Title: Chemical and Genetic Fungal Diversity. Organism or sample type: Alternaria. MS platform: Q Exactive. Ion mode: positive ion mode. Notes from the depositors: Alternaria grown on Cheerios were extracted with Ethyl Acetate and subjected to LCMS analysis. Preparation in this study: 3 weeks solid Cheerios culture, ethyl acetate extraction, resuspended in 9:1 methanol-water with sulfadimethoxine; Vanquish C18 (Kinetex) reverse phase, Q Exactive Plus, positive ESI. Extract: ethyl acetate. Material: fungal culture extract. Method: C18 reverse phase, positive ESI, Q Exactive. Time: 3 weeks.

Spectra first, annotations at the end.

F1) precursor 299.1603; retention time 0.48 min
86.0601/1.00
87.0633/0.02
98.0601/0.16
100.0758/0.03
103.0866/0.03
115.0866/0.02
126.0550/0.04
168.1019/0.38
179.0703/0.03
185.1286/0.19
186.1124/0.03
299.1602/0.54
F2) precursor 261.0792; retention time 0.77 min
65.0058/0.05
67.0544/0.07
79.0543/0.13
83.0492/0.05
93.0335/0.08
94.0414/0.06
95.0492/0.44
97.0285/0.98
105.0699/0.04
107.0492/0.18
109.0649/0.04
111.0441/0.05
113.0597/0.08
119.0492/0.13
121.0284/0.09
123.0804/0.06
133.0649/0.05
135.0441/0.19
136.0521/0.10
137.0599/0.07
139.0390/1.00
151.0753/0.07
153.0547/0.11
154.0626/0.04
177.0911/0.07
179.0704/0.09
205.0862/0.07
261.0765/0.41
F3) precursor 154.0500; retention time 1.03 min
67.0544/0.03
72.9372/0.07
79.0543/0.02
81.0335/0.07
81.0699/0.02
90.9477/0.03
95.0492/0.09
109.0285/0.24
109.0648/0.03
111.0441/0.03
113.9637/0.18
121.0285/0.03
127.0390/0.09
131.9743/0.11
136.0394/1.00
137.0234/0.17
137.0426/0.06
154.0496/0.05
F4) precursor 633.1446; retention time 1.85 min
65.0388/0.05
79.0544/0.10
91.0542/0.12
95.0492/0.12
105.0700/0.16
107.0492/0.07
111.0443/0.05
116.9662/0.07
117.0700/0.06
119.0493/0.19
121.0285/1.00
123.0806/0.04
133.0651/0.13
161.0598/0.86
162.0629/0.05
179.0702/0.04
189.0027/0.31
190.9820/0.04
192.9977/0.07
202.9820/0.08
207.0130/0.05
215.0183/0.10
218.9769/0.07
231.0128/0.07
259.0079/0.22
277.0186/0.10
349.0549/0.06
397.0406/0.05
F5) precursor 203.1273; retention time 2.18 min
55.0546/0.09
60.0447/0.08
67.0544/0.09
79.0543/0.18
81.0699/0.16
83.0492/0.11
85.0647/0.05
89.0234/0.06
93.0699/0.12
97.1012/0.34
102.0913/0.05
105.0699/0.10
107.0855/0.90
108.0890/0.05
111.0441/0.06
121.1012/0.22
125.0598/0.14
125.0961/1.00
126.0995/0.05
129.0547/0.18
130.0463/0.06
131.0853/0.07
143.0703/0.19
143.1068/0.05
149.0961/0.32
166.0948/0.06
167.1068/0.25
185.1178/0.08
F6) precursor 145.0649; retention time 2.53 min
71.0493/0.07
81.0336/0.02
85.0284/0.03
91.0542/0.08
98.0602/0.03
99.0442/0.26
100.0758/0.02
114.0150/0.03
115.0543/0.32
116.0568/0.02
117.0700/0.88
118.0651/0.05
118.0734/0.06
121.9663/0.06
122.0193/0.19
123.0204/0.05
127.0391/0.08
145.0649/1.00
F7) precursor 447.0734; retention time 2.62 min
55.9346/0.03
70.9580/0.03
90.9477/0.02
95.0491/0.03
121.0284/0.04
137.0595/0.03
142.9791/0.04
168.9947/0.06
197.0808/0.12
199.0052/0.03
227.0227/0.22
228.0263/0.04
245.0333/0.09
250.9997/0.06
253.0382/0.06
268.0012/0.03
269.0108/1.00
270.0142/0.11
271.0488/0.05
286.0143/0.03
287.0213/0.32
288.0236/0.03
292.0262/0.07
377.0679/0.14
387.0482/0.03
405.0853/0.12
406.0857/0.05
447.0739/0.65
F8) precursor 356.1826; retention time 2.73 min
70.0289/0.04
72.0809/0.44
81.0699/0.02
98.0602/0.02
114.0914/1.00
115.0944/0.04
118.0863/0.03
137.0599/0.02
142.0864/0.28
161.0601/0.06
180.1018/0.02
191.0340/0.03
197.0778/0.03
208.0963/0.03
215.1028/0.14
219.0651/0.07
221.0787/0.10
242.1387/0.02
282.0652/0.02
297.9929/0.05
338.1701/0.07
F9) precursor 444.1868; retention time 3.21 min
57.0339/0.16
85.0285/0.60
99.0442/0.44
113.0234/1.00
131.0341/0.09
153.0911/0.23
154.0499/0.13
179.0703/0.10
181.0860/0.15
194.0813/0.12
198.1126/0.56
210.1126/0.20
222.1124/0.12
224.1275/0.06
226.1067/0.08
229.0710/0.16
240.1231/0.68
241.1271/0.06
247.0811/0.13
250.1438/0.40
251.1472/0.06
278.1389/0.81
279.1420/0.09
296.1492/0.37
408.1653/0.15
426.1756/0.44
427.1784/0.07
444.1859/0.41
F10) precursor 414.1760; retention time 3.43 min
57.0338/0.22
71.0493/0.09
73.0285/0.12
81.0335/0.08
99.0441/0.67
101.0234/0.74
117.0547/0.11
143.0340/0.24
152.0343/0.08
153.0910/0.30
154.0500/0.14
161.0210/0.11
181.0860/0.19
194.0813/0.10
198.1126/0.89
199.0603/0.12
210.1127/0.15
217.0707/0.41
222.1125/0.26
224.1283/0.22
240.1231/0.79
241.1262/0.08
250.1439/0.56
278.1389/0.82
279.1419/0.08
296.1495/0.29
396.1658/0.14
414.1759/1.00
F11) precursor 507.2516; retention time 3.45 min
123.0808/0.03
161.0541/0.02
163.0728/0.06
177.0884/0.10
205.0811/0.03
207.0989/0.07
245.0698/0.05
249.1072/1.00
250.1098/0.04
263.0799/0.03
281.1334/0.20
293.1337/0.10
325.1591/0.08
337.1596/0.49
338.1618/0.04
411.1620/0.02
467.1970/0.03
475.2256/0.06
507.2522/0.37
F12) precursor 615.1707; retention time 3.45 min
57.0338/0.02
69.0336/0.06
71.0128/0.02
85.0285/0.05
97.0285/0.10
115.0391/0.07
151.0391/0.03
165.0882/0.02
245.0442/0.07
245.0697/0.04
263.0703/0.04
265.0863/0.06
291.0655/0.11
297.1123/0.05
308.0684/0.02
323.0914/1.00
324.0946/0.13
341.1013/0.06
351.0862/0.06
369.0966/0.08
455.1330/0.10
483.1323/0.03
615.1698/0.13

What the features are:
F1 (299.1603): Ion formula probably C14H23N2O5+.
Peaks: m/z 86.0601 C4H8NO+; m/z 98.0601 C5H8NO+; m/z 126.0550 C6H8NO2+; m/z 168.1019 C9H14NO2+; m/z 185.1286 C9H17N2O2+; m/z 299.1602 C14H23N2O5+ precursor
F2 (261.0792): Level 4: C11H16O5S | [M+H]+.
Peaks: m/z 65.0058 CH5OS+; m/z 67.0544 C5H7+; m/z 79.0543 C6H7+; m/z 83.0492 C5H7O+; m/z 93.0335 C6H5O+; m/z 95.0492 C6H7O+; m/z 97.0285 C5H5O2+; m/z 105.0699 C8H9+; m/z 107.0492 C7H7O+; m/z 109.0649 C7H9O+; m/z 111.0441 C6H7O2+; m/z 113.0597 C6H9O2+; m/z 119.0492 C8H7O+; m/z 121.0284 C7H5O2+; m/z 123.0804 C8H11O+; m/z 133.0649 C9H9O+; m/z 135.0441 C8H7O2+; m/z 137.0599 C8H9O2+; m/z 139.0390 C7H7O3+; m/z 151.0753 C9H11O2+; m/z 153.0547 C8H9O3+; m/z 177.0911 C11H13O2+ loss of H4O3S; m/z 179.0704 C10H11O3+ loss of CH6O2S; m/z 261.0765 C11H17O5S+ precursor
F3 (154.0500): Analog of 2,5-dihydroxybenzoic acid (O=C(O)c1cc(O)ccc1O); mass difference -0.9840, +HN -O. Likely C7H7NO3, observed as [M+H]+. Likely change: O replaced by NH (such as acid to amide). The formula is firmer than the structure.
Peaks: m/z 81.0335 C5H5O+ loss of C2H3NO2; m/z 109.0285 C6H5O2+ loss of CH3NO; m/z 111.0441 C6H7O2+ loss of HNCO; m/z 127.0390 C6H7O3+ loss of HCN; m/z 136.0394 C7H6NO2+ loss of H2O; m/z 137.0234 C7H5O3+ loss of NH3; m/z 154.0496 C7H8NO3+ precursor
F4 (633.1446): C29H29O16+ fits the precursor and fragments; [M+H]+ of C29H28O16. Structure not assigned.
Peaks: m/z 65.0388 C5H5+; m/z 79.0544 C6H7+; m/z 91.0542 C7H7+; m/z 95.0492 C6H7O+; m/z 105.0700 C8H9+; m/z 107.0492 C7H7O+; m/z 111.0443 C6H7O2+; m/z 117.0700 C9H9+; m/z 119.0493 C8H7O+; m/z 121.0285 C7H5O2+; m/z 123.0806 C8H11O+; m/z 133.0651 C9H9O+; m/z 161.0598 C10H9O2+; m/z 189.0027 C6H5O7+; m/z 190.9820 C5H3O8+; m/z 192.9977 C5H5O8+; m/z 207.0130 C6H7O8+; m/z 215.0183 C8H7O7+; m/z 231.0128 C8H7O8+; m/z 259.0079 C9H7O9+; m/z 277.0186 C9H9O10+; m/z 349.0549 C16H13O9+; m/z 397.0406 C16H13O12+
F5 (203.1273): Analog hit: 2-[(2R,5S)-5-[(2S)-2-hydroxybutyl]oxolan-2-yl]propanoic acid | CCC(O)CC1CCC(C(C)C(=O)O)O1 | [M+H]+ | delta -14.0157 | -CH2. That gives C10H18O4 ([M+H]+). The scaffold is a hypothesis.
Peaks: m/z 55.0546 C4H7+; m/z 67.0544 C5H7+; m/z 79.0543 C6H7+; m/z 81.0699 C6H9+; m/z 83.0492 C5H7O+; m/z 85.0647 C5H9O+; m/z 93.0699 C7H9+; m/z 97.1012 C7H13+; m/z 105.0699 C8H9+ loss of C2H10O4; m/z 107.0855 C8H11+ loss of C2H8O4; m/z 111.0441 C6H7O2+ loss of C4H12O2; m/z 121.1012 C9H13+ loss of CH6O4; m/z 125.0598 C7H9O2+ loss of C3H10O2; m/z 125.0961 C8H13O+ loss of C2H6O3; m/z 129.0547 C6H9O3+ loss of C4H10O; m/z 131.0853 C10H11+ loss of H8O4; m/z 143.0703 C7H11O3+ loss of C3H8O; m/z 143.1068 C8H15O2+ loss of C2H4O2; m/z 149.0961 C10H13O+ loss of 3 H2O; m/z 167.1068 C10H15O2+ loss of 2 H2O
F6 (145.0649): Ion formula C10H9O+; adduct and structure open. Estimated probability 1.00.
Peaks: m/z 91.0542 C7H7+ loss of C3H2O; m/z 115.0543 C9H7+ loss of CH2O; m/z 117.0700 C9H9+ loss of CO; m/z 145.0649 C10H9O+ precursor
F7 (447.0734): No confident match or formula.
F8 (356.1826): Ion formula C16H26N3O6+; adduct and structure open. Estimated probability 0.95.
Peaks: m/z 72.0809 C4H10N+; m/z 114.0914 C6H12NO+; m/z 142.0864 C7H12NO2+; m/z 161.0601 C10H9O2+; m/z 215.1028 C9H15N2O4+; m/z 338.1701 C16H24N3O5+ loss of H2O
F9 (444.1868): Ion formula C20H30NO10+; adduct and structure open. Estimated probability 0.98.
Peaks: m/z 57.0339 C3H5O+; m/z 85.0285 C4H5O2+; m/z 99.0442 C5H7O2+; m/z 113.0234 C5H5O3+; m/z 131.0341 C5H7O4+; m/z 153.0911 C9H13O2+; m/z 154.0499 C7H8NO3+; m/z 179.0703 C10H11O3+; m/z 181.0860 C10H13O3+; m/z 194.0813 C10H12NO3+; m/z 198.1126 C10H16NO3+; m/z 210.1126 C11H16NO3+; m/z 222.1124 C12H16NO3+; m/z 224.1275 C12H18NO3+; m/z 226.1067 C11H16NO4+; m/z 229.0710 C10H13O6+; m/z 240.1231 C12H18NO4+; m/z 247.0811 C10H15O7+; m/z 250.1438 C14H20NO3+; m/z 278.1389 C15H20NO4+; m/z 296.1492 C15H22NO5+; m/z 408.1653 C20H26NO8+ loss of 2 H2O; m/z 426.1756 C20H28NO9+ loss of H2O; m/z 444.1859 C20H30NO10+ precursor
F10 (414.1760): Ion formula C19H28NO9+; adduct and structure open. Estimated probability 0.99.
Peaks: m/z 57.0338 C3H5O+; m/z 71.0493 C4H7O+; m/z 73.0285 C3H5O2+; m/z 81.0335 C5H5O+; m/z 99.0441 C5H7O2+; m/z 101.0234 C4H5O3+; m/z 117.0547 C5H9O3+; m/z 143.0340 C6H7O4+; m/z 152.0343 C7H6NO3+; m/z 153.0910 C9H13O2+; m/z 154.0500 C7H8NO3+; m/z 181.0860 C10H13O3+; m/z 194.0813 C10H12NO3+; m/z 198.1126 C10H16NO3+; m/z 199.0603 C9H11O5+; m/z 210.1127 C11H16NO3+; m/z 217.0707 C9H13O6+; m/z 222.1125 C12H16NO3+; m/z 224.1283 C12H18NO3+; m/z 240.1231 C12H18NO4+; m/z 250.1439 C14H20NO3+; m/z 278.1389 C15H20NO4+; m/z 296.1495 C15H22NO5+; m/z 396.1658 C19H26NO8+ loss of H2O; m/z 414.1759 C19H28NO9+ precursor
F11 (507.2516): Not annotated.
F12 (615.1707): Ion formula probably C30H31O14+.
Peaks: m/z 69.0336 C4H5O+; m/z 85.0285 C4H5O2+; m/z 97.0285 C5H5O2+; m/z 115.0391 C5H7O3+; m/z 245.0442 C13H9O5+; m/z 265.0863 C17H13O3+; m/z 291.0655 C18H11O4+; m/z 297.1123 C18H17O4+; m/z 323.0914 C19H15O5+; m/z 341.1013 C19H17O6+; m/z 351.0862 C20H15O6+; m/z 369.0966 C20H17O7+; m/z 455.1330 C24H23O9+; m/z 615.1698 C30H31O14+ precursor
